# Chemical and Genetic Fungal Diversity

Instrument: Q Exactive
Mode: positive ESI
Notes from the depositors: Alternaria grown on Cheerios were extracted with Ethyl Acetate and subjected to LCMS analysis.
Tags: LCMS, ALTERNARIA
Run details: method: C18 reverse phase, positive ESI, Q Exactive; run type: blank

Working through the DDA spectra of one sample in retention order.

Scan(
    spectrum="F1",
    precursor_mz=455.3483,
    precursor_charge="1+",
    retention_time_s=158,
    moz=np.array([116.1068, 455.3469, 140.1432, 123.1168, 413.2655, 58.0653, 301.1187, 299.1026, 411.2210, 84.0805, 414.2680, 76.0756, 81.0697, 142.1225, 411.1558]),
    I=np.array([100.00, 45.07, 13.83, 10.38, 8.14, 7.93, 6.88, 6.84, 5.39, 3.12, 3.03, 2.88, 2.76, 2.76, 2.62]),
    ion=["C6H14NO+", "C25H47N2O5+ precursor", "C9H18N+", "C9H15+", "", "C3H8N+", "", "", "", "", "", "", "", "", ""]
)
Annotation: Ion C25H47N2O5+, likely [M+H]+ of C25H46N2O5; structure open. Confidence 0.98.

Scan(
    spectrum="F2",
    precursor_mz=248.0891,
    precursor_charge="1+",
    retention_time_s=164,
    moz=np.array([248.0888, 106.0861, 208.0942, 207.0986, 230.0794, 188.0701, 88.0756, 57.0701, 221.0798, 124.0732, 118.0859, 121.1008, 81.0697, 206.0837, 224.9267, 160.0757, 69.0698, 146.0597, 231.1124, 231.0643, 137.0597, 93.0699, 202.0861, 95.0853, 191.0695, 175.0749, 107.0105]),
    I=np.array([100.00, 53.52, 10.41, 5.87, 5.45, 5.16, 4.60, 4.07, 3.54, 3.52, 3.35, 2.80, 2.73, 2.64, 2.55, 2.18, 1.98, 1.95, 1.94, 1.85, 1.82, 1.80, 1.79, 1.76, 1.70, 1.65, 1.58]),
    ion=["C11H15NNaO4+ precursor", "C4H12NO2+", "", "", "", "C11H10NO2+", "C4H10NO+", "C4H9+", "", "C5H11NNaO+", "C5H12NO2+", "C9H13+", "C6H9+", "", "", "C10H10NO+", "", "", "", "", "", "", "", "", "", "", ""]
)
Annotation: Ion C11H15NNaO4+, likely [M+Na]+ of C11H15NO4; structure open. Confidence 0.90.

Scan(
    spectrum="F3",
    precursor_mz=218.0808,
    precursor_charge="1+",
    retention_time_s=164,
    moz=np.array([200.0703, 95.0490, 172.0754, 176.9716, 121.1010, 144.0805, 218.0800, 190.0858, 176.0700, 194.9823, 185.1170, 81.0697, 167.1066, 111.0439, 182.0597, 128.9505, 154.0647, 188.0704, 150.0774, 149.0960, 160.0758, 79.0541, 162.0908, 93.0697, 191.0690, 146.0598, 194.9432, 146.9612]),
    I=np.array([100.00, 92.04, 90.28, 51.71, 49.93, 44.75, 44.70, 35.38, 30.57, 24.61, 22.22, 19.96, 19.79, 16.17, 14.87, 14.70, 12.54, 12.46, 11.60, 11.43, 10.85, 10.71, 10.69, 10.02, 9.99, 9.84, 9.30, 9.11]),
    ion=["C12H10NO2+", "C6H7O+", "C11H10NO+", "", "", "C10H10N+", "C12H12NO3+ precursor", "C11H12NO2+", "C10H10NO2+", "", "", "C6H9+", "", "C6H7O2+", "C12H8NO+", "", "C11H8N+", "C11H10NO2+", "", "", "C10H10NO+", "C6H7+", "C10H12NO+", "C7H9+", "C11H11O3+", "C9H8NO+", "", ""]
)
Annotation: Composition C12H12NO3+; not identified further. Confidence 0.99.
Possible structures for C12H13NO4 [M+H-H2O]+ (probability): 0.30 O=Cc1ccc(CO)n1Cc1ccc(CO)o1 | 0.70 other

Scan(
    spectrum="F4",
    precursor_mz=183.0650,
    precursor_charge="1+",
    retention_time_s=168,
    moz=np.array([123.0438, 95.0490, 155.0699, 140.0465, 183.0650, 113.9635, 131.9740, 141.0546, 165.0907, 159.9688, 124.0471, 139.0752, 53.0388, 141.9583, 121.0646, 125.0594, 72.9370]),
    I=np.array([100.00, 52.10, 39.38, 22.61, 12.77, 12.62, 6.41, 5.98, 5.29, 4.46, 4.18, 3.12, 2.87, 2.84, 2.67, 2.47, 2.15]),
    ion=["C7H7O2+", "C6H7O+", "C8H11O3+", "C7H8O3+•", "C9H11O4+ precursor", "", "", "", "", "", "", "", "C4H5+", "", "", "", ""]
)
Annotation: Syringaldehyde, C9H10O4, [M+H]+, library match (level 2). SMILES COc1cc(C=O)cc(OC)c1O. Belongs to Benzenoids > Phenols.

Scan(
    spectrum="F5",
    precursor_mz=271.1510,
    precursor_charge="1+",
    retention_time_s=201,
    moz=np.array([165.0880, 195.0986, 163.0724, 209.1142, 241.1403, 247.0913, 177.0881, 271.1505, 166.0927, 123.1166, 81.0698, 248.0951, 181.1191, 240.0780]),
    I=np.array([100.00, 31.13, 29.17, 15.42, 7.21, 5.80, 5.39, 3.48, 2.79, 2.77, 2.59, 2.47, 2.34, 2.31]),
    ion=["C8H14NaO2+", "C9H16NaO3+", "", "C10H18NaO3+", "C11H22NaO4+", "", "", "C12H24NaO5+ precursor", "", "", "", "", "", ""]
)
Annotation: Composition C12H24NaO5+; not identified further. This ion alone may not settle the call. Confidence 0.92.

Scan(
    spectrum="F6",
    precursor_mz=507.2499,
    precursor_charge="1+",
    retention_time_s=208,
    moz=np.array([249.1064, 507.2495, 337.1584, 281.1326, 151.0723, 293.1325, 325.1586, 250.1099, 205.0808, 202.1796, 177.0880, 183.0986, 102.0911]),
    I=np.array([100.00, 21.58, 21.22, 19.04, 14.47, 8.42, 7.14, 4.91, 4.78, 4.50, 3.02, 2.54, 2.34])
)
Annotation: Unassigned.

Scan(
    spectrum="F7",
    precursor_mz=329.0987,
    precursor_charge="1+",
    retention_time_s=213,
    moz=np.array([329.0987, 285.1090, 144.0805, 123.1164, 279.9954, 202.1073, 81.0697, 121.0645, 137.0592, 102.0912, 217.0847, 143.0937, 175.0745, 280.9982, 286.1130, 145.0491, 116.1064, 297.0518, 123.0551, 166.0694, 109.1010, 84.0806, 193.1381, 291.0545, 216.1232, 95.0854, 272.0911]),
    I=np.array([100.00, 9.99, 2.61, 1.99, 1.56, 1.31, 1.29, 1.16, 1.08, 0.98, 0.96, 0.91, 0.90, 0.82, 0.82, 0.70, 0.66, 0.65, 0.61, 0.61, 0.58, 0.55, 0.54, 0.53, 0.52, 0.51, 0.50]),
    ion=["C16H18NaO6+ precursor", "C15H18NaO4+", "", "C9H15+", "", "", "C6H9+", "C8H9O+", "C8H9O2+", "", "C13H13O3+", "", "C11H11O2+", "", "", "C6H9O4+", "", "", "", "", "C8H13+", "", "", "", "", "C7H11+", ""]
)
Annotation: Ion C16H18NaO6+, likely [M+Na]+ of C16H18O6; structure open. This ion alone may not settle the call. Confidence 0.90.

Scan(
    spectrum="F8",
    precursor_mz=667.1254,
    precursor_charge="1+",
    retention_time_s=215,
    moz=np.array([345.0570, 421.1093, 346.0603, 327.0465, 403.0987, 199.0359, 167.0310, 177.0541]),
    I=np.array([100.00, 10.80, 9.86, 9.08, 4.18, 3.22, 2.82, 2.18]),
    ion=["C15H14NaO8+", "C18H22NaO10+", "", "C15H12NaO7+", "C18H20NaO9+", "", "", ""]
)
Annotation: Ion C30H28NaO16+, likely [2M+Na]+ of C15H14O8; structure open. This ion alone may not settle the call. Confidence 0.92.

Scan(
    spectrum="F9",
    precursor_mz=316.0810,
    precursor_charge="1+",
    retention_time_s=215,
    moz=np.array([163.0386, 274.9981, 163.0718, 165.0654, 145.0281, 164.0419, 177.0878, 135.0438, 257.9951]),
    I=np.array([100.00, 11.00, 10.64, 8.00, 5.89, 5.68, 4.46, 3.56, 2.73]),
    ion=["C9H7O3+", "", "", "", "C9H5O2+", "", "", "", ""]
)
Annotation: Composition C16H14NO6+; not identified further. Confidence 0.99.

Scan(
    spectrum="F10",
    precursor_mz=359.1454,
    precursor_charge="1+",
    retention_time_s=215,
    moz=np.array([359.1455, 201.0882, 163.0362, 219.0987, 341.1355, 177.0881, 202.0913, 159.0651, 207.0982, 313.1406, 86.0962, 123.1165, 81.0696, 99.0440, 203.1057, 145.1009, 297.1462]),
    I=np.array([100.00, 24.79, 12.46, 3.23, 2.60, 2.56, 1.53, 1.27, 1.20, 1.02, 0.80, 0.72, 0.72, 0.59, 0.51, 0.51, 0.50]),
    ion=["C18H24NaO6+ precursor", "C11H14NaO2+", "C7H8NaO3+", "C11H16NaO3+", "C18H22NaO5+", "C9H14NaO2+", "", "C7H11O4+", "C10H16NaO3+", "C17H22NaO4+", "", "", "", "", "", "", ""]
)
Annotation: Ion C18H24NaO6+, likely [M+Na]+ of C18H24O6; structure open. Confidence 0.94.

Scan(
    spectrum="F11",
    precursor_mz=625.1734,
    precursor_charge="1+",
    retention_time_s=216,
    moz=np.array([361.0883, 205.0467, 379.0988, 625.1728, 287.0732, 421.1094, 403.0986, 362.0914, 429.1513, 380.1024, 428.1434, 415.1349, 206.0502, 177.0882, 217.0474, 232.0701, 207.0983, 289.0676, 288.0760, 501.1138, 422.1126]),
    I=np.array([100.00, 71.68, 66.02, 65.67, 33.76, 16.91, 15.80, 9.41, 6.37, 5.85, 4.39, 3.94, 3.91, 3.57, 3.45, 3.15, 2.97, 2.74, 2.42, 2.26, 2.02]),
    ion=["C16H18NaO8+", "C9H10NaO4+", "C16H20NaO9+", "C26H34NaO16+ precursor", "C10H16NaO8+", "C18H22NaO10+", "C18H20NaO9+", "", "C21H26NaO8+", "", "", "", "", "", "", "", "", "", "", "", ""]
)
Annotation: Ion C26H34NaO16+, likely [M+Na]+ of C26H34O16; structure open. Likely class: Cinnamic acids and derivatives. Confidence 0.98.

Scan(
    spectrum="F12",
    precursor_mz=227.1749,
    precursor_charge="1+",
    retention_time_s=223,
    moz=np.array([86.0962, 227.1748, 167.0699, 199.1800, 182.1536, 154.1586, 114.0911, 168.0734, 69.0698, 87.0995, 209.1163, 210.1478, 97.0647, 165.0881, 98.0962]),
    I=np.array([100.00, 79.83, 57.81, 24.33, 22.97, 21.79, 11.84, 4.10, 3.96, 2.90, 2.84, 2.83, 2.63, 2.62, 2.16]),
    ion=["C5H12N+", "C12H23N2O2+ precursor", "", "C11H23N2O+", "C11H20NO+", "C10H20N+", "C6H12NO+", "", "", "", "", "", "", "", ""]
)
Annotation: Ion C12H23N2O2+, likely [M+H]+ of C12H22N2O2; structure open. Likely class: Carboxylic acids and derivatives. Confidence 0.94.
Possible structures for C12H22N2O2 [M+H]+ (probability): 0.51 Cyclo(L-leucyl-leucyl), CC(C)CC1NC(=O)C(CC(C)C)NC1=O | 0.04 Cyclo-(Leu-Ile), CCC(C)C1N=C(O)C(CC(C)C)N=C1O | 0.45 other
